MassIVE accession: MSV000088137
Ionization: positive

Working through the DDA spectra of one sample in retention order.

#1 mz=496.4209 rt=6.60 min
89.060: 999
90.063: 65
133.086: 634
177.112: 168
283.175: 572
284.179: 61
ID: Likely formula C26H54O7 ([M+NH4]+, ion C26H58NO7+). Likely class: Organooxygen compounds.
Structure candidates for C26H54O7 [M+NH4]+, most likely first: 3,6,9,12,15,18-Hexaoxadotriacontan-1-ol, CCCCCCCCCCCCCCOCCOCCOCCOCCOCCOCCO, p=0.30; CCCCCCCCCCCCC(C)OCCOCCOCCOCCOCCOCCO (in silico), p=0.07; something else, p=0.63
Peak assignments: 283.175 = C12H27O7+

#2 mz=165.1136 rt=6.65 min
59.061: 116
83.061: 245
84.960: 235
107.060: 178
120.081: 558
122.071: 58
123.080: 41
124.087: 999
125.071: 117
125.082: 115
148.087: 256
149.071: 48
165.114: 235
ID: Ion formula C8H13N4+; adduct and structure open.
Peak assignments: 59.061 = C2H7N2+; 83.061 = C4H7N2+ (loss of C4H6N2); 107.060 = C6H7N2+ (loss of C2H6N2); 122.071 = C6H8N3+ (loss of C2H5N); 124.087 = C6H10N3+ (loss of C2H3N); 125.082 = C5H9N4+ (loss of C3H4); 148.087 = C8H10N3+ (loss of NH3); 165.114 = C8H13N4+ precursor

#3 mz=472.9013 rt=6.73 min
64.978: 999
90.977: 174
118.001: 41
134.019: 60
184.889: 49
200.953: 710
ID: No confident match or formula.

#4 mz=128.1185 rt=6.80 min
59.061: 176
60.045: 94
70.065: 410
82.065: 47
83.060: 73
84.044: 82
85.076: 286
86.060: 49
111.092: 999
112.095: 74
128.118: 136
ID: Ion formula C6H14N3+; adduct and structure open.
Structure candidates for C6H13N3 [M+H]+, most likely first: 2-(2-methyl-4,5-dihydroimidazol-1-yl)ethanamine, CC1=NCCN1CCN, p=0.10; something else, p=0.90
Peak assignments: 59.061 = C2H7N2+ (loss of C4H7N); 70.065 = C4H8N+ (loss of C2H6N2); 82.065 = C5H8N+ (loss of CH6N2); 83.060 = C4H7N2+ (loss of C2H7N); 85.076 = C4H9N2+ (loss of C2H5N); 111.092 = C6H11N2+ (loss of NH3); 128.118 = C6H14N3+ precursor

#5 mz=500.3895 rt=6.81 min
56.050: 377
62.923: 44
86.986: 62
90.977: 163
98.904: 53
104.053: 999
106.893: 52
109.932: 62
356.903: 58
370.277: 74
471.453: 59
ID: Unassigned.

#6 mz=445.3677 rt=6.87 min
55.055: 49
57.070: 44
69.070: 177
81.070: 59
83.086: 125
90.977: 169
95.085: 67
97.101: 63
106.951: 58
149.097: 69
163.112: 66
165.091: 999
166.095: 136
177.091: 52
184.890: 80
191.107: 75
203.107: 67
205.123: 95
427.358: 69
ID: Ion formula C29H49O3+; adduct and structure open. Likely class: Prenol lipids.
Peak assignments: 55.055 = C4H7+; 57.070 = C4H9+; 69.070 = C5H9+; 81.070 = C6H9+; 83.086 = C6H11+; 95.085 = C7H11+; 97.101 = C7H13+; 149.097 = C10H13O+; 163.112 = C11H15O+; 165.091 = C10H13O2+; 177.091 = C11H13O2+; 191.107 = C12H15O2+; 203.107 = C13H15O2+; 205.123 = C13H17O2+; 427.358 = C29H47O2+ (loss of H2O)

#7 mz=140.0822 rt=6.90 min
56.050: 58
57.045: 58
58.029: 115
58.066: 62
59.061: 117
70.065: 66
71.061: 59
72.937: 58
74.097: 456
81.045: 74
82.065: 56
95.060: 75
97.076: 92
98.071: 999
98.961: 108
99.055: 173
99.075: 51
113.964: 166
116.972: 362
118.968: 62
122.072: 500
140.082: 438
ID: Likely formula C6H9N3O ([M+H]+, ion C6H10N3O+).
Peak assignments: 56.050 = C3H6N+ (loss of C3H4N2O); 57.045 = C2H5N2+ (loss of C4H5NO); 58.029 = C2H4NO+ (loss of C4H6N2); 58.066 = C3H8N+ (loss of C3H2N2O); 59.061 = C2H7N2+ (loss of C4H3NO); 70.065 = C4H8N+ (loss of C2H2N2O); 71.061 = C3H7N2+ (loss of C3H3NO); 81.045 = C4H5N2+ (loss of C2H5NO); 82.065 = C5H8N+ (loss of CH2N2O); 95.060 = C5H7N2+ (loss of CH3NO); 97.076 = C5H9N2+ (loss of HNCO); 98.071 = C4H8N3+ (loss of C2H2O); 99.055 = C4H7N2O+ (loss of C2H3N); 122.072 = C6H8N3+ (loss of H2O); 140.082 = C6H10N3O+ precursor

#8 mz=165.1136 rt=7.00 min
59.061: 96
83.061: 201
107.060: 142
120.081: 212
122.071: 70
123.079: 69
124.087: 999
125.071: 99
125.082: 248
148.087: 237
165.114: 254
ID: Ion formula C8H13N4+; adduct and structure open.
Peak assignments: 59.061 = C2H7N2+; 83.061 = C4H7N2+ (loss of C4H6N2); 107.060 = C6H7N2+ (loss of C2H6N2); 122.071 = C6H8N3+ (loss of C2H5N); 124.087 = C6H10N3+ (loss of C2H3N); 125.082 = C5H9N4+ (loss of C3H4); 148.087 = C8H10N3+ (loss of NH3); 165.114 = C8H13N4+ precursor

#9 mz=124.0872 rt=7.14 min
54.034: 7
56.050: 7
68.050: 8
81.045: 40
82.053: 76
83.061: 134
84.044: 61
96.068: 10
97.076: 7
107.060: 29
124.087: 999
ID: Ion formula C6H10N3+; adduct and structure open.
Peak assignments: 54.034 = C3H4N+ (loss of C3H6N2); 56.050 = C3H6N+ (loss of C3H4N2); 68.050 = C4H6N+ (loss of C2H4N2); 81.045 = C4H5N2+ (loss of C2H5N); 83.061 = C4H7N2+ (loss of C2H3N); 97.076 = C5H9N2+ (loss of HCN); 107.060 = C6H7N2+ (loss of NH3); 124.087 = C6H10N3+ precursor

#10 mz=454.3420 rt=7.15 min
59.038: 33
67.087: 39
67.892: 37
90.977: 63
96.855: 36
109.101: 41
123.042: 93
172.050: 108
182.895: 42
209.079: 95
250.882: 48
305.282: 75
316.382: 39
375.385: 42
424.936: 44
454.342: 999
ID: No annotation.

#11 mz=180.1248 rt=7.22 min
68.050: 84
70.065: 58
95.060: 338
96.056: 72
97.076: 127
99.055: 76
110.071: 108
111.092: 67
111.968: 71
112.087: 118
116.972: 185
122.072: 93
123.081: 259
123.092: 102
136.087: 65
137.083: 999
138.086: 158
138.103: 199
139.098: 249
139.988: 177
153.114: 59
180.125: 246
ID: Ion formula C8H14N5+; adduct and structure open.
Peak assignments: 68.050 = C4H6N+; 70.065 = C4H8N+; 95.060 = C5H7N2+ (loss of C3H7N3); 96.056 = C4H6N3+ (loss of C4H8N2); 97.076 = C5H9N2+ (loss of C3H5N3); 110.071 = C5H8N3+ (loss of C3H6N2); 111.092 = C6H11N2+ (loss of C2H3N3); 112.087 = C5H10N3+ (loss of C3H4N2); 122.072 = C6H8N3+ (loss of C2H6N2); 123.092 = C7H11N2+ (loss of CH3N3); 136.087 = C7H10N3+ (loss of CH4N2); 137.083 = C6H9N4+ (loss of C2H5N); 138.103 = C7H12N3+ (loss of CH2N2); 139.098 = C6H11N4+ (loss of C2H3N); 153.114 = C7H13N4+ (loss of HCN); 180.125 = C8H14N5+ precursor

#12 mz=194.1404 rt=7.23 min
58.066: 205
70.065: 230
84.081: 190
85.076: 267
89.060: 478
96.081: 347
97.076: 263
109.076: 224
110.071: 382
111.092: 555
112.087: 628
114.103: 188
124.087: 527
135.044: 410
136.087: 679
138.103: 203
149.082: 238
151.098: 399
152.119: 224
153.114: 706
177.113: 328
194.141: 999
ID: Ion formula C9H16N5+; adduct and structure open.
Peak assignments: 58.066 = C3H8N+; 70.065 = C4H8N+; 84.081 = C5H10N+; 85.076 = C4H9N2+; 96.081 = C6H10N+ (loss of C3H6N4); 97.076 = C5H9N2+ (loss of C4H7N3); 109.076 = C6H9N2+ (loss of C3H7N3); 110.071 = C5H8N3+ (loss of C4H8N2); 111.092 = C6H11N2+ (loss of C3H5N3); 112.087 = C5H10N3+ (loss of C4H6N2); 114.103 = C5H12N3+ (loss of C4H4N2); 124.087 = C6H10N3+ (loss of C3H6N2); 136.087 = C7H10N3+ (loss of C2H6N2); 138.103 = C7H12N3+ (loss of C2H4N2); 149.082 = C7H9N4+ (loss of C2H7N); 151.098 = C7H11N4+ (loss of C2H5N); 152.119 = C8H14N3+ (loss of CH2N2); 153.114 = C7H13N4+ (loss of C2H3N); 194.141 = C9H16N5+ precursor

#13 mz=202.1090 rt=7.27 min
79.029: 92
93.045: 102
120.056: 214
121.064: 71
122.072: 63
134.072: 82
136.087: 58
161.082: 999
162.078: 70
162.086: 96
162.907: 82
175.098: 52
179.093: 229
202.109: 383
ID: Ion formula C10H12N5+; adduct and structure open.
Peak assignments: 79.029 = C4H3N2+; 93.045 = C5H5N2+; 120.056 = C6H6N3+ (loss of C4H6N2); 122.072 = C6H8N3+ (loss of C4H4N2); 134.072 = C7H8N3+ (loss of C3H4N2); 136.087 = C7H10N3+ (loss of C3H2N2); 161.082 = C8H9N4+ (loss of C2H3N); 162.078 = C7H8N5+ (loss of C3H4); 175.098 = C9H11N4+ (loss of HCN); 202.109 = C10H12N5+ precursor

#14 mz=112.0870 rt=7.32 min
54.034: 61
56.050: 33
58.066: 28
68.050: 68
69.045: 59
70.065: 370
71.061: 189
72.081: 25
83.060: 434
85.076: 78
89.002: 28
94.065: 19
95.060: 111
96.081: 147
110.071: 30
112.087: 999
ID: Ion formula C5H10N3+; adduct and structure open.
Peak assignments: 54.034 = C3H4N+ (loss of C2H6N2); 56.050 = C3H6N+ (loss of C2H4N2); 58.066 = C3H8N+ (loss of C2H2N2); 68.050 = C4H6N+ (loss of CH4N2); 69.045 = C3H5N2+ (loss of C2H5N); 70.065 = C4H8N+ (loss of CH2N2); 71.061 = C3H7N2+ (loss of C2H3N); 72.081 = C4H10N+ (loss of CN2); 83.060 = C4H7N2+ (loss of CH3N); 85.076 = C4H9N2+ (loss of HCN); 95.060 = C5H7N2+ (loss of NH3); 112.087 = C5H10N3+ precursor

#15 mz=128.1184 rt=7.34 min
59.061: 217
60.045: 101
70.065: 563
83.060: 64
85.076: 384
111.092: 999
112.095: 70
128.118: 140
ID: Ion formula C6H14N3+; adduct and structure open.
Structure candidates for C6H13N3 [M+H]+, most likely first: 2-(2-methyl-4,5-dihydroimidazol-1-yl)ethanamine, CC1=NCCN1CCN, p=0.10; something else, p=0.90
Peak assignments: 59.061 = C2H7N2+ (loss of C4H7N); 70.065 = C4H8N+ (loss of C2H6N2); 83.060 = C4H7N2+ (loss of C2H7N); 85.076 = C4H9N2+ (loss of C2H5N); 111.092 = C6H11N2+ (loss of NH3); 128.118 = C6H14N3+ precursor

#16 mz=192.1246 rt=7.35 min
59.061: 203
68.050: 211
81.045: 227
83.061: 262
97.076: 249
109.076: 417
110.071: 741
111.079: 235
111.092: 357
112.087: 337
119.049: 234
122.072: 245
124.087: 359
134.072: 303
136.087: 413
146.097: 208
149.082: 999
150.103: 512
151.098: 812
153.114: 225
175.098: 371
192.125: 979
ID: Best ion formula, uncertain: C9H14N5+.
Peak assignments: 59.061 = C2H7N2+; 68.050 = C4H6N+; 81.045 = C4H5N2+; 83.061 = C4H7N2+; 97.076 = C5H9N2+ (loss of C4H5N3); 109.076 = C6H9N2+ (loss of C3H5N3); 110.071 = C5H8N3+ (loss of C4H6N2); 111.092 = C6H11N2+ (loss of C3H3N3); 112.087 = C5H10N3+ (loss of C4H4N2); 122.072 = C6H8N3+ (loss of C3H6N2); 124.087 = C6H10N3+ (loss of C3H4N2); 134.072 = C7H8N3+ (loss of C2H6N2); 136.087 = C7H10N3+ (loss of C2H4N2); 149.082 = C7H9N4+ (loss of C2H5N); 150.103 = C8H12N3+ (loss of CH2N2); 151.098 = C7H11N4+ (loss of C2H3N); 153.114 = C7H13N4+ (loss of C2HN); 175.098 = C9H11N4+ (loss of NH3); 192.125 = C9H14N5+ precursor

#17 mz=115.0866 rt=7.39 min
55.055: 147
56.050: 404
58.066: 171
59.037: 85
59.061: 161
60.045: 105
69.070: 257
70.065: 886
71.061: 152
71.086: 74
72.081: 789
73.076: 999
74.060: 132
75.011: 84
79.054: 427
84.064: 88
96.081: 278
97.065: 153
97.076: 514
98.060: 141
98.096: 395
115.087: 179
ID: Likely formula C5H10N2O ([M+H]+, ion C5H11N2O+).
Peak assignments: 55.055 = C4H7+ (loss of CH4N2O); 56.050 = C3H6N+ (loss of C2H5NO); 58.066 = C3H8N+ (loss of C2H3NO); 59.061 = C2H7N2+ (loss of C3H4O); 60.045 = C2H6NO+ (loss of C3H5N); 70.065 = C4H8N+ (loss of CH3NO); 71.061 = C3H7N2+ (loss of C2H4O); 72.081 = C4H10N+ (loss of HNCO); 73.076 = C3H9N2+ (loss of C2H2O); 74.060 = C3H8NO+ (loss of C2H3N); 97.076 = C5H9N2+ (loss of H2O); 98.060 = C5H8NO+ (loss of NH3); 115.087 = C5H11N2O+ precursor

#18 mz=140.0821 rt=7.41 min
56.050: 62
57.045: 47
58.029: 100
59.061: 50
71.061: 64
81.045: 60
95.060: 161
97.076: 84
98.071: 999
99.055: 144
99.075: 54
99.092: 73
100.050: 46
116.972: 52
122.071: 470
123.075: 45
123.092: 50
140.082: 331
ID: Likely formula C6H9N3O ([M+H]+, ion C6H10N3O+).
Peak assignments: 56.050 = C3H6N+ (loss of C3H4N2O); 57.045 = C2H5N2+ (loss of C4H5NO); 58.029 = C2H4NO+ (loss of C4H6N2); 59.061 = C2H7N2+ (loss of C4H3NO); 71.061 = C3H7N2+ (loss of C3H3NO); 81.045 = C4H5N2+ (loss of C2H5NO); 95.060 = C5H7N2+ (loss of CH3NO); 97.076 = C5H9N2+ (loss of HNCO); 98.071 = C4H8N3+ (loss of C2H2O); 99.055 = C4H7N2O+ (loss of C2H3N); 100.050 = C3H6N3O+ (loss of C3H4); 122.071 = C6H8N3+ (loss of H2O); 140.082 = C6H10N3O+ precursor

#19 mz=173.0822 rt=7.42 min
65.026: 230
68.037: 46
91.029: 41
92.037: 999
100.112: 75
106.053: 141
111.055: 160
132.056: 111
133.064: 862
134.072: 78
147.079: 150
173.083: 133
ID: Ion formula C9H9N4+; adduct and structure open. Possibly formed in the source.
Peak assignments: 65.026 = C4H3N+•; 91.029 = C5H3N2+ (loss of C4H6N2); 92.037 = C5H4N2+•; 106.053 = C6H6N2+•; 132.056 = C7H6N3+ (loss of C2H3N); 133.064 = C7H7N3+•; 134.072 = C7H8N3+ (loss of C2HN); 147.079 = C8H9N3+•; 173.083 = C9H9N4+ precursor

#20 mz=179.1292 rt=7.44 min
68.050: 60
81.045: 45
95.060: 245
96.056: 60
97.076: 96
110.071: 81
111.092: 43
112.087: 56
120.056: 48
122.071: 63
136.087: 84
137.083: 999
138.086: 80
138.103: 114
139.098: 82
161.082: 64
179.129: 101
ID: Ion formula C9H15N4+; adduct and structure open.
Peak assignments: 68.050 = C4H6N+; 81.045 = C4H5N2+ (loss of C5H10N2); 95.060 = C5H7N2+ (loss of C4H8N2); 96.056 = C4H6N3+ (loss of C5H9N); 97.076 = C5H9N2+ (loss of C4H6N2); 110.071 = C5H8N3+ (loss of C4H7N); 111.092 = C6H11N2+ (loss of C3H4N2); 112.087 = C5H10N3+ (loss of C4H5N); 120.056 = C6H6N3+ (loss of C3H9N); 122.071 = C6H8N3+ (loss of C3H7N); 136.087 = C7H10N3+ (loss of C2H5N); 137.083 = C6H9N4+ (loss of C3H6); 138.103 = C7H12N3+ (loss of C2H3N); 139.098 = C6H11N4+ (loss of C3H4); 179.129 = C9H15N4+ precursor
